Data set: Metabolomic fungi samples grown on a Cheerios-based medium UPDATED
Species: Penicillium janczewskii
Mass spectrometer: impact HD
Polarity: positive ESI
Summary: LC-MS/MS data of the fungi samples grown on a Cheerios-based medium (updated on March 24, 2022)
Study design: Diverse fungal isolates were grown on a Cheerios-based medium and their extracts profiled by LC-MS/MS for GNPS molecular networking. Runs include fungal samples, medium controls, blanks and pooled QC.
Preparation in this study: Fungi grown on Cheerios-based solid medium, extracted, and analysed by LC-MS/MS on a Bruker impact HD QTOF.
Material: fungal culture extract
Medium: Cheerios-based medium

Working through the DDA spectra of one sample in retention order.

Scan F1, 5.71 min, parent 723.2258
597.1562|646 C36H18FN8O+;609.1575|603;
625.1524|1315;626.1570|421;
639.1608|324;641.1484|347;
653.1476|1023;654.1538|633 C38H19FN8O3+•;
655.1613|449 C38H20FN8O3+ loss of C5H8;677.2227|692 C42H26FN8O+ loss of CH2O2;
678.2227|372 C42H28N7O3+ loss of CFN;695.2292|336 C42H28FN8O2+ loss of CO;
705.2120|756 C43H26FN8O2+ loss of H2O;723.2256|10000 C43H28FN8O3+ precursor
Which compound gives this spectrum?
Formula only (level 4): C43H27FN8O3, [M+H]+.

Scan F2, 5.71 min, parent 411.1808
287.0542|1787 C15H11O6+;288.0583|417;
301.0701|605 C16H13O6+;343.1184|10000 C19H19O6+ loss of C5H8;
344.1202|1672
Best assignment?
Likely formula C24H26O6 ([M+H]+, ion C24H27O6+). Class: Benzopyrans. (p = 0.96)

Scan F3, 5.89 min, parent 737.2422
476.2988|424;611.1733|647;
623.1711|306;638.1749|306;
639.1675|1152;640.1704|503;
655.1658|756 C35H35BrF3O4+ loss of CH10N2O2;667.1676|698;
668.1717|571;669.1759|446 C31H37BrF3N2O6+ loss of C5H8;
691.2363|831 C35H43BrF3N2O4+ loss of CH2O2;692.2385|358;
719.2313|555 C36H43BrF3N2O5+ loss of H2O;737.2430|10000 C36H45BrF3N2O6+ precursor
Best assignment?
Best formula C36H44BrF3N2O6 as [M+H]+; not identified further.

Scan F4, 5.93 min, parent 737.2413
611.1755|922;623.1683|1002 C38H21N7O3+•;
638.1690|501;639.1685|1298;
640.1727|761 C43H22N5O2+ loss of CH8FN3O;654.1697|505;
655.1613|967 C38H20FN8O3+ loss of C6H10;667.1652|956 C39H20FN8O3+ loss of C5H10;
668.1675|738 C39H21FN8O3+•;669.1713|608;
691.2366|911 C43H28FN8O+ loss of CH2O2;692.2372|468 C43H30N7O3+ loss of CFN;
719.2275|612 C44H28FN8O2+ loss of H2O;737.2427|10000 C44H30FN8O3+ precursor
Identity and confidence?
Formula C44H29FN8O3 ([M+H]+), rings plus double bonds: 34. No structure assigned.

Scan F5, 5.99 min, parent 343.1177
233.0435|240 C12H9O5+;259.0599|525 C14H11O5+ loss of C5H8O;
275.0542|338 C14H11O6+ loss of C5H8;286.0699|263;
287.0551|5186 C15H11O6+ loss of C4H8;288.0610|826;
301.0711|1924 C16H13O6+ loss of C3H6;302.0729|364;
326.0757|158;343.1183|10000 C19H19O6+ precursor
What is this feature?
Likely formula C19H18O6 ([M+H]+, ion C19H19O6+). (p = 0.97).
Chance of each structure for C19H18O6 [M+H]+: 0.19 C=CC(C)(C)c1c(O)c2c3c(c(O)cc(C)c3c1O)C(O)=C(O)C2=O; 0.07 1,4,6-Trihydroxy-5-methoxy-7-prenylxanthone, COc1c(O)c(CC=C(C)C)cc2c(=O)c3c(O)ccc(O)c3oc12; 0.07 Umbilicaxanthone A, COc1cc(CC=C(C)C)c(O)c2c(=O)c3cc(O)cc(O)c3oc12; 0.67 other

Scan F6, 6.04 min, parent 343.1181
213.0530|292;233.0440|271 C12H9O5+;
257.0435|281 C14H9O5+ loss of C5H10O;259.0610|663;
275.0547|484 C14H11O6+ loss of C5H8;286.0697|321;
287.0554|5303 C15H11O6+ loss of C4H8;288.0582|1006;
300.0851|187;301.0705|2024 C16H13O6+ loss of C3H6;
302.0758|447;313.1067|291 C18H17O5+ loss of CH2O;
326.0803|331;343.1181|10000 C19H19O6+ precursor
Best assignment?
Likely formula C19H18O6 ([M+H]+, ion C19H19O6+). (p = 0.96).
Chance of each structure for C19H18O6 [M+H]+: 0.19 C=CC(C)(C)c1c(O)c2c3c(c(O)cc(C)c3c1O)C(O)=C(O)C2=O; 0.07 1,4,6-Trihydroxy-5-methoxy-7-prenylxanthone, COc1c(O)c(CC=C(C)C)cc2c(=O)c3c(O)ccc(O)c3oc12; 0.07 Umbilicaxanthone A, COc1cc(CC=C(C)C)c(O)c2c(=O)c3cc(O)cc(O)c3oc12; 0.67 other

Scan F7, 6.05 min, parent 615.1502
327.1234|4404 C19H19O5+;328.1270|847;
551.1346|1298 C32H23O9+ loss of CH2O2 + H2O;552.1360|453;
553.1487|1455 C32H25O9+ loss of CH2O3;569.1450|2418 C32H25O10+ loss of CH2O2;
570.1464|868;571.1583|1580 C32H27O10+ loss of CO2;
579.1287|1962 C33H23O10+ loss of 2 H2O;580.1317|892;
597.1393|10000 C33H25O11+ loss of H2O;598.1429|3604;
599.1455|893;615.1505|1678 C33H27O12+ precursor
Best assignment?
The ion is C33H27O12+. (p = 0.98)

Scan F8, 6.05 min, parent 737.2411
340.1184|439;341.1061|538;
611.1743|903;623.1746|457;
638.1673|434 C40H20F2N6O+•;639.1661|1504;
640.1695|494;655.1622|1035 C35H21F2N8O4+ loss of C6H10;
667.1607|1067 C36H21F2N8O4+ loss of C5H10;668.1729|699;
691.2340|750 C40H29F2N8O2+ loss of CH2O2;709.2479|483 C40H31F2N8O3+ loss of CO;
719.2294|629 C41H29F2N8O3+ loss of H2O;737.2420|10000 C41H31F2N8O4+ precursor
What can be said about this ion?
Ion C41H31F2N8O4+; neutral C41H30F2N8O4, RDBE 30; structure open.

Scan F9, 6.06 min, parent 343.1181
213.0550|269 C13H9O3+;233.0432|344 C12H9O5+;
241.0502|177;257.0475|211;
259.0598|660 C14H11O5+ loss of C5H8O;275.0556|279 C14H11O6+ loss of C5H8;
286.0714|239;287.0553|4868 C15H11O6+ loss of C4H8;
288.0585|866;301.0714|2202 C16H13O6+ loss of C3H6;
302.0727|329;313.1076|319 C18H17O5+ loss of CH2O;
326.0808|326;343.1188|10000 C19H19O6+ precursor
What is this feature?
Likely formula C19H18O6 ([M+H]+, ion C19H19O6+). (p = 0.95).
Chance of each structure for C19H18O6 [M+H]+: 0.19 C=CC(C)(C)c1c(O)c2c3c(c(O)cc(C)c3c1O)C(O)=C(O)C2=O; 0.07 1,4,6-Trihydroxy-5-methoxy-7-prenylxanthone, COc1c(O)c(CC=C(C)C)cc2c(=O)c3c(O)ccc(O)c3oc12; 0.07 Umbilicaxanthone A, COc1cc(CC=C(C)C)c(O)c2c(=O)c3cc(O)cc(O)c3oc12; 0.67 other

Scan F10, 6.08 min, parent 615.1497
327.1228|4292 C19H19O5+;328.1251|898;
551.1348|1266 C32H23O9+ loss of CH2O2 + H2O;553.1488|1311 C32H25O9+ loss of CH2O3;
569.1451|2128 C32H25O10+ loss of CH2O2;570.1487|881;
571.1599|1779 C32H27O10+ loss of CO2;579.1287|1823 C33H23O10+ loss of 2 H2O;
580.1328|810;594.1827|696;
597.1389|10000 C33H25O11+ loss of H2O;598.1428|3254;
599.1445|933;615.1507|1636 C33H27O12+ precursor
What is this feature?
The ion is C33H27O12+. (p = 0.98)

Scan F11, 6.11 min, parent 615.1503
123.0418|659;327.1220|3286 C19H19O5+;
328.1238|1088;551.1334|1290 C32H23O9+ loss of CH2O2 + H2O;
553.1490|1024 C32H25O9+ loss of CH2O3;569.1459|2009;
570.1469|978;571.1584|1415 C32H27O10+ loss of CO2;
579.1285|2216 C33H23O10+ loss of 2 H2O;580.1335|983;
597.1396|10000 C33H25O11+ loss of H2O;598.1417|3616;
599.1469|688;615.1520|1676 C33H27O12+ precursor
What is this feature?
The ion is C33H27O12+. (p = 0.98)

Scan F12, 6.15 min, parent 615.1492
123.0409|775;327.1219|4272 C19H19O5+;
328.1252|681;551.1314|1672 C32H23O9+ loss of CH2O2 + H2O;
553.1483|1183 C32H25O9+ loss of CH2O3;569.1434|2069 C32H25O10+ loss of CH2O2;
570.1454|651;571.1576|1772 C32H27O10+ loss of CO2;
579.1288|1708 C33H23O10+ loss of 2 H2O;580.1309|778;
597.1390|10000 C33H25O11+ loss of H2O;598.1425|3623;
599.1447|865;615.1467|1593 C33H27O12+ precursor
What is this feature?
The ion is C33H27O12+. (p = 0.98)

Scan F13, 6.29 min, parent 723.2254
384.1077|235 C21H14N5O3+;597.1574|480;
598.1639|272;609.1569|302;
625.1534|971;626.1570|384;
653.1466|863;654.1573|557;
655.1622|430 C38H20FN8O3+ loss of C5H8;677.2206|647 C42H26FN8O+ loss of CH2O2;
678.2191|291;695.2329|261 C42H28FN8O2+ loss of CO;
705.2134|501 C43H26FN8O2+ loss of H2O;723.2258|10000
What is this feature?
C43H28FN8O3+ fits the precursor and fragments; [M+H]+ of C43H27FN8O3. Structure not assigned.

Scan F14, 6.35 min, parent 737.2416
341.1029|1896;363.0843|1271;
395.1108|1776;396.1148|503;
587.2629|1012;611.1729|616;
639.1678|1010;640.1710|412;
667.1637|809 C31H35BrF3N2O6+ loss of C5H10;668.1697|579 C31H36BrF3N2O6+•;
691.2343|804 C35H43BrF3N2O4+ loss of CH2O2;692.2372|410 C35H45BrF2NO6+ loss of CFN;
719.2307|620 C36H43BrF3N2O5+ loss of H2O;737.2410|10000 C36H45BrF3N2O6+ precursor
Annotation?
C36H45BrF3N2O6+ fits the precursor and fragments; [M+H]+ of C36H44BrF3N2O6. Structure not assigned.

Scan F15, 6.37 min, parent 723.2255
357.1312|280 C16H17N6O4+;597.1544|627 C38H21N4O4+;
609.1536|231;624.1511|276 C39H18F2N6O+•;
625.1533|789;626.1588|358;
653.1498|523 C35H19F2N8O4+ loss of C5H10;654.1592|534 C40H20F2N6O2+•;
655.1617|556 C35H21F2N8O4+ loss of C5H8;677.2238|695 C39H27F2N8O2+ loss of CH2O2;
678.2266|313;705.2183|421 C40H27F2N8O3+ loss of H2O;
721.4166|328;723.2254|10000 C40H29F2N8O4+ precursor
Best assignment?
C40H29F2N8O4+ fits the precursor and fragments; [M+H]+ of C40H28F2N8O4. Structure not assigned.

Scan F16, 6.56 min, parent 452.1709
339.1226|600 C20H19O5+;365.1388|3704 C22H21O5+ loss of C3H5NO2;
366.1429|992;367.1183|1203 C21H19O6+ loss of C4H7NO;
368.1219|317;393.1340|10000 C23H21O6+ loss of C2H5NO;
394.1373|2654;395.1437|410;
421.1293|2510 C24H21O7+ loss of CH5N;422.1324|652;
434.1608|1096 C25H24NO6+ loss of H2O;452.1711|3210 C25H26NO7+ precursor
Identity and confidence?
Precursor ion composition C25H26NO7+; no structure assigned.

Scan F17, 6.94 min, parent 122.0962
77.0445|399;79.0548|557 C6H7+ loss of C2H5N;
80.0489|403 C5H6N+ loss of C3H6;95.0490|485;
105.0456|874;106.0653|2498 C7H8N+ loss of CH4;
107.0725|2396 C7H9N+•;120.0807|750;
122.0961|10000 C8H12N+ precursor
What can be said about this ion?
Likely formula C8H11N ([M+H]+, ion C8H12N+). Class: Pyridines and derivatives. (p = 0.98).
Chance of each structure for C8H11N [M+H]+: 0.38 2,4,6-Trimethylpyridine, Cc1cc(C)nc(C)c1; 0.04 2,3,6-trimethylpyridine, Cc1ccc(C)c(C)n1; 0.58 other

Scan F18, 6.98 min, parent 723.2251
382.1327|1279;383.1297|5049;
384.1330|1022;385.1357|186;
661.2252|292;677.2180|242 C34H41BrF3N2O4+ loss of CH2O2;
678.2307|199;679.2336|621 C34H43BrF3N2O4+ loss of CO2;
680.2379|224;704.2163|257;
705.2133|1146 C35H41BrF3N2O5+ loss of H2O;706.2184|437;
723.2248|10000 C35H43BrF3N2O6+ precursor
What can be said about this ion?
C35H43BrF3N2O6+ fits the precursor and fragments; [M+H]+ of C35H42BrF3N2O6. Structure not assigned.

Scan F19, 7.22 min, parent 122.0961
79.0536|1920 C6H7+ loss of C2H5N;94.0652|450 C6H8N+ loss of C2H4;
95.0484|444;105.0452|966;
106.0642|3108 C7H8N+ loss of CH4;107.0721|2668 C7H9N+•;
120.0803|1077;122.0955|10000 C8H12N+ precursor
What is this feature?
The ion is C8H12N+. (p = 0.92)

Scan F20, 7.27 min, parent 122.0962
77.0380|345 C6H5+ loss of C2H7N;79.0548|1138 C6H7+ loss of C2H5N;
80.0587|261;105.0432|363;
106.0643|1925 C7H8N+ loss of CH4;107.0722|1890 C7H9N+•;
108.0760|337;120.0802|787;
122.0961|10000 C8H12N+ precursor
Annotation?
The ion is C8H12N+. (p = 1.00)
